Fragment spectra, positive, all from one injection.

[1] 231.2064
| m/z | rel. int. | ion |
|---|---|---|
| 83.086 | 44 | C6H11+ |
| 102.055 | 181 | C4H8NO2+ |
| 116.070 | 38 | C5H10NO2+ |
| 168.138 | 68 | C10H18NO+ (C2H9NO lost) |
| 185.164 | 623 | C10H21N2O+ (C2H6O lost) |
| 214.180 | 50 | C12H24NO2+ (NH3 lost) |
| 231.206 | 999 | C12H27N2O2+ (precursor) |
Interpretation: Composition C12H27N2O2+; not identified further. Elutes at 2.3 min.

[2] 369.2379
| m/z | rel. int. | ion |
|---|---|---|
| 104.070 | 28 | C4H10NO2+ |
| 161.132 | 55 | C12H17+ |
| 233.164 | 130 | C14H21N2O+ |
| 252.159 | 60 | C14H22NO3+ |
| 275.174 | 28 | C16H23N2O2+ (C3H10O3 lost) |
| 277.190 | 25 | C16H25N2O2+ (C3H8O3 lost) |
| 295.200 | 138 | C16H27N2O3+ (C3H6O2 lost) |
| 307.200 | 110 | C17H27N2O3+ (C2H6O2 lost) |
| 351.227 | 36 | C19H31N2O4+ (H2O lost) |
| 369.238 | 999 | C19H33N2O5+ (precursor) |
Interpretation: Best ion formula, uncertain: C19H33N2O5+. Elutes at 2.4 min.

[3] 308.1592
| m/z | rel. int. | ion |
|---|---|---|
| 89.060 | 70 |  |
| 101.060 | 636 | C5H9O2+ |
| 113.060 | 135 | C6H9O2+ |
| 115.087 | 119 | C5H11N2O+ |
| 118.086 | 58 | C5H12NO2+ |
| 143.081 | 95 | C6H11N2O2+ |
| 148.076 | 488 | C9H10NO+ |
| 160.108 | 999 | C6H14N3O2+ |
| 290.150 | 111 | C15H20N3O3+ (H2O lost) |
| 308.159 | 500 | C15H22N3O4+ (precursor) |
Interpretation: Best ion formula, uncertain: C15H22N3O4+. Elutes at 2.4 min.

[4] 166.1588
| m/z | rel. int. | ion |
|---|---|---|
| 81.070 | 137 | C6H9+ (C5H11N lost) |
| 93.070 | 109 | C7H9+ (C4H11N lost) |
| 107.085 | 69 | C8H11+ (C3H9N lost) |
| 120.081 | 45 |  |
| 121.101 | 46 | C9H13+ (C2H7N lost) |
| 149.132 | 720 | C11H17+ (NH3 lost) |
| 166.159 | 999 | C11H20N+ (precursor) |
Interpretation: Composition C11H20N+; not identified further. Elutes at 2.5 min.

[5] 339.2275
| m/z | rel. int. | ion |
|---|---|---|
| 81.070 | 39 | C6H9+ |
| 90.055 | 45 | C3H8NO2+ |
| 99.044 | 64 | C5H7O2+ |
| 100.047 | 42 |  |
| 102.055 | 58 | C4H8NO2+ |
| 128.071 | 36 | C6H10NO2+ |
| 133.101 | 43 | C10H13+ |
| 161.132 | 114 | C12H17+ |
| 279.206 | 58 | C16H27N2O2+ (C2H4O2 lost) |
| 339.227 | 999 | C18H31N2O4+ (precursor) |
Interpretation: Best ion formula, uncertain: C18H31N2O4+. Elutes at 2.5 min.

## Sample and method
Sample origin: Homo sapiens
Acquired on: Q Exactive
Sample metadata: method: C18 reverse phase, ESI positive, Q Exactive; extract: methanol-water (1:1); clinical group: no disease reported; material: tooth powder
Project: phase2 1000 teeth
